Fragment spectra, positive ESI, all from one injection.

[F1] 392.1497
149.060:100[C9H9O2+] 177.054:69[C10H9O3+] 195.063:62[C10H11O4+] 167.072:22 179.069:13[C10H11O3+] 196.067:10 121.069:8 178.063:8 145.064:7[C10H9O+] 215.092:7[C10H15O5+] 135.084:6 150.065:4 127.041:4 213.080:4 197.075:4 133.067:4 196.105:4 81.074:4 87.042:3 55.935:3 107.068:3 150.120:3 193.057:3 105.066:3 122.068:3 134.074:3 93.071:3 137.083:3
-> Composition C16H26NO10+; not identified further. Class: Prenol lipids. Estimated probability 1.00. RT = 64 s

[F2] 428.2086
117.090:100[C6H13O2+] 99.079:22[C6H11O+] 133.050:15[C5H9O4+] 115.042:14 97.028:12[C5H5O2+] 116.042:6 118.094:6 127.039:5[C6H7O3+] 73.028:5[C3H5O2+]
-> C17H34NO11+; most likely C17H30O11 as [M+NH4]+. No structure assigned. Estimated probability 0.98. RT = 120 s

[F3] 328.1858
296.161:100[C19H22NO2+ (loss of CH4O)] 297.167:21 268.132:20[C17H18NO2+ (loss of C3H8O)] 121.101:13[C9H13+] 238.124:6[C16H16NO+ (loss of C4H10O2)] 123.118:5[C9H15+] 269.134:5 294.184:5 252.141:5[C17H18NO+ (loss of C3H8O2)] 109.105:4 122.103:3 256.136:3 296.288:3 119.086:3 93.072:3 174.154:3 147.037:2
-> Composition C20H26NO3+; not identified further. Estimated probability 0.95. RT = 446 s

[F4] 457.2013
133.101:100[C10H13+] 191.141:99[C13H19O+] 137.096:65[C9H13O+] 211.165:32 193.157:18[C13H21O+] 135.115:16[C10H15+] 134.103:13 192.143:13 149.130:12 209.149:11 107.084:11[C8H11+] 127.039:10[C6H7O3+] 145.053:6 109.100:6[C8H13+] 119.083:5 135.087:5 138.097:5 173.139:5 159.027:5[C6H7O5+] 163.141:4 175.149:4[C13H19+] 106.073:4 105.069:4 85.028:4 271.132:4
-> C22H33O10+; most likely C22H32O10 as [M+H]+. No structure assigned. Class: Fatty Acyls. Estimated probability 0.92. RT = 451 s.
Ranked candidates for C22H32O10 [M+H]+: CC1=CC(=O)CC(C)(C)C1C=CC(C)OC1OC(COC(=O)CC(=O)O)C(O)C(O)C1O (in silico), p=19% | other, p=81%

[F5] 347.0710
347.075:100[C17H15O8+ (precursor)] 332.050:42 331.043:37[C16H11O8+ (loss of CH4)] 314.042:33 317.026:15[C15H9O8+ (loss of C2H6)] 297.039:15[C16H9O6+ (loss of CH6O2)] 333.054:9 289.030:8 286.052:6 315.042:5 290.033:3 298.041:2 302.074:2 269.044:2[C15H9O5+ (loss of C2H6O3)] 303.049:2[C15H11O7+ (loss of C2H4O)] 313.035:2[C16H9O7+ (loss of CH6O)] 334.055:2 168.001:2 316.052:2 268.049:2 147.047:2 205.137:1 287.052:1 319.034:1 301.062:1 169.019:1
-> [M+H]+ of C17H14O8: Axillarin, COc1c(O)cc2oc(-c3ccc(O)c(O)c3)c(OC)c(=O)c2c1O, or an isomer much like it. Class: Flavonoids. Estimated probability 0.99. RT = 529 s.
Ranked candidates for C17H14O8 [M+H]+: Axillarin, COc1c(O)cc2oc(-c3ccc(O)c(O)c3)c(OC)c(=O)c2c1O, p=28% | other, p=72%

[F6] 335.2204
107.085:100[C8H11+] 95.085:94[C7H11+] 135.116:85[C10H15+] 119.086:81[C9H11+] 81.069:76[C6H9+] 137.096:71[C9H13O+] 109.101:56[C8H13+] 121.101:54[C9H13+] 93.071:54[C7H9+] 133.100:51[C10H13+] 173.131:46[C13H17+] 159.118:45[C12H15+] 145.097:42 199.145:37 79.054:36[C6H7+] 157.099:35 175.147:35[C13H19+] 149.097:33[C10H13O+] 105.072:33[C8H9+] 67.053:29[C5H7+] 185.133:25[C14H17+] 69.068:25[C5H9+] 111.079:25[C7H11O+] 165.093:24[C10H13O2+] 131.085:23[C10H11+] 163.110:22[C11H15O+] 161.096:22[C11H13O+] 161.132:22[C12H17+]
-> C20H31O4+; most likely C20H30O4 as [M+H]+. No structure assigned. Class: Prenol lipids. Estimated probability 0.93. RT = 639 s

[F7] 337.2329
107.085:100[C8H11+] 121.101:87[C9H13+] 95.085:84[C7H11+] 81.070:83[C6H9+] 93.070:71[C7H9+] 137.096:69[C9H13O+] 119.085:64[C9H11+] 109.101:63[C8H13+] 133.101:50[C10H13+] 135.116:50[C10H15+] 159.116:49[C12H15+] 199.148:41 131.086:38[C10H11+] 185.129:37 105.070:36[C8H9+] 149.131:36[C11H17+] 175.146:35 147.115:34[C11H15+] 79.054:33[C6H7+] 161.131:33[C12H17+] 145.101:32[C11H13+] 173.132:31[C13H17+] 69.070:30[C5H9+] 283.202:29[C20H27O+ (loss of 3 H2O)] 165.090:26[C10H13O2+] 83.084:25[C6H11+] 177.127:25[C12H17O+] 99.080:25[C6H11O+]
-> Composition C20H33O4+; not identified further. Estimated probability 1.00. RT = 655 s

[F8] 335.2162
137.095:100[C9H13O+] 107.085:74[C8H11+] 119.085:70[C9H11+] 93.070:65[C7H9+] 109.100:62[C8H13+] 135.116:52[C10H15+] 121.102:49[C9H13+] 165.091:49[C10H13O2+] 95.086:45[C7H11+] 133.101:40[C10H13+] 81.071:39[C6H9+] 123.116:34[C9H15+] 147.118:33[C11H15+] 105.070:28[C8H9+] 111.078:27 159.114:25 83.083:24 163.111:24[C11H15O+] 145.100:23[C11H13+] 149.134:22[C11H17+] 161.129:22 97.062:20 147.081:19[C10H11O+] 173.131:19[C13H17+] 175.112:19[C12H15O+] 199.146:19[C15H19+] 135.081:17[C9H11O+] 109.064:17[C7H9O+]
-> C20H31O4+; most likely C20H30O4 as [M+H]+. No structure assigned. Estimated probability 0.93. RT = 768 s

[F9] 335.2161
137.096:100[C9H13O+] 107.085:83[C8H11+] 119.085:69[C9H11+] 93.070:63[C7H9+] 121.101:58[C9H13+] 95.085:55[C7H11+] 81.070:50[C6H9+] 109.099:49[C8H13+] 135.116:43[C10H15+] 163.109:40 133.101:39[C10H13+] 149.132:38[C11H17+] 165.091:34[C10H13O2+] 147.116:34[C11H15+] 159.114:33 123.116:31[C9H15+] 105.069:30[C8H9+] 177.130:27 111.080:26[C7H11O+] 123.078:25 199.145:21 171.117:21[C13H15+] 229.122:21 149.094:21[C10H13O+] 131.085:20[C10H11+] 147.082:20 189.126:19[C13H17O+] 67.054:19[C5H7+]
-> C20H31O4+; most likely C20H30O4 as [M+H]+. No structure assigned. Estimated probability 0.93. RT = 769 s

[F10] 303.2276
175.111:100[C12H15O+] 201.127:41[C14H17O+] 161.096:24[C11H13O+] 159.079:23[C11H11O+] 173.095:21[C12H13O+] 187.112:13[C13H15O+] 285.225:12 215.141:11[C15H19O+ (loss of C5H12O)] 176.117:11 229.157:11[C16H21O+ (loss of C4H10O)] 121.064:9[C8H9O+] 121.101:7[C9H13+] 135.078:7 189.124:7 109.098:7 69.069:7[C5H9+] 147.084:7 202.133:6 135.118:4[C10H15+] 105.068:4 174.100:4 216.147:4 83.087:4 81.069:3 142.074:3 147.118:3 145.066:3 107.092:3
-> Composition C20H31O2+; not identified further. Estimated probability 0.99. RT = 902 s.
Ranked candidates for C20H30O2 [M+H]+: CC(C)=CCCC(C)C1CCC(CO)c2c(O)cc(C)cc21, p=7% | C=C(C)C(O)CCC(C)C1CCC(C)c2cc(O)c(C)cc21, p=5% | CC(C)=CCCC(C)C1c2cc(C)cc(O)c2C(C)CC1O, p=4% | Cc1cc(O)c2c(c1)C(C(C)CCC1OC1(C)C)CCC2C, p=3% | other, p=81%

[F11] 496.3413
184.072:100[C5H15NO4P+] 104.107:78[C5H14NO+] 496.340:29[C24H51NO7P+ (precursor)] 185.076:11 86.098:8[C5H12N+] 258.107:7[C8H21NO6P+] 87.101:7 125.000:7[C2H6O4P+] 216.236:7 409.360:6 478.312:6 143.821:6 348.233:5[C17H35NO4P+]
-> Composition C24H51NO7P+; not identified further. Class: Glycerophospholipids. Estimated probability 0.99. RT = 971 s

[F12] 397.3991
199.204:100[C13H27O+] 97.101:47[C7H13+] 69.069:35[C5H9+] 83.085:31[C6H11+] 111.116:23[C8H15+] 200.211:17 85.101:11[C6H13+] 125.139:7 84.091:6
-> Composition C26H53O2+; not identified further. Estimated probability 0.94. RT = 1162 s

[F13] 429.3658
165.090:100[C10H13O2+] 191.104:22 429.372:15[C29H49O2+ (precursor)] 163.107:13 71.084:12[C5H11+] 177.089:12[C11H13O2+] 205.121:10[C13H17O2+] 149.105:10 85.102:8[C6H13+] 166.092:7 233.156:5 219.135:5 187.109:5[C13H15O+] 95.088:5 81.070:4[C6H9+] 83.056:4 261.181:4 289.207:4 217.149:4 373.317:4 201.133:4 215.141:4 123.115:4 183.217:4 303.236:4 127.168:3 202.127:3 401.327:3
-> Composition C29H49O2+; not identified further. Class: Prenol lipids. Estimated probability 0.99. RT = 1535 s.
Ranked candidates: Cc1c(C)c2c(c(C)c1O)C=CC(C)(CCCC(C)CCCC(C)CCCC(C)C)O2 as [M+H]+, p=12% | Tocopherylquinone, CC1=C(C)C(=O)C(CCC(C)(O)CCCC(C)CCCC(C)CCCC(C)C)=C(C)C1=O as [M+H-H2O]+, p=9% | Cc1c(C)c2c(c(C)c1O)CCC(C)(CCCC(C)CCCC(C)CCCC(C)(C)O)O2 as [M+H-H2O]+, p=4% | 13-hydroxy-alpha-tocopherol, Cc1c(C)c2c(c(C)c1O)CCC(C)(CCCC(C)CCCC(C)CCCC(C)CO)O2 as [M+H-H2O]+, p=3% | other, p=72%

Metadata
Source: Eremophila fraseri
MS platform: micrOTOF-Q II
Sample metadata: phylogenetic clade: h11; material: leaf extract; setting: eremean
Study: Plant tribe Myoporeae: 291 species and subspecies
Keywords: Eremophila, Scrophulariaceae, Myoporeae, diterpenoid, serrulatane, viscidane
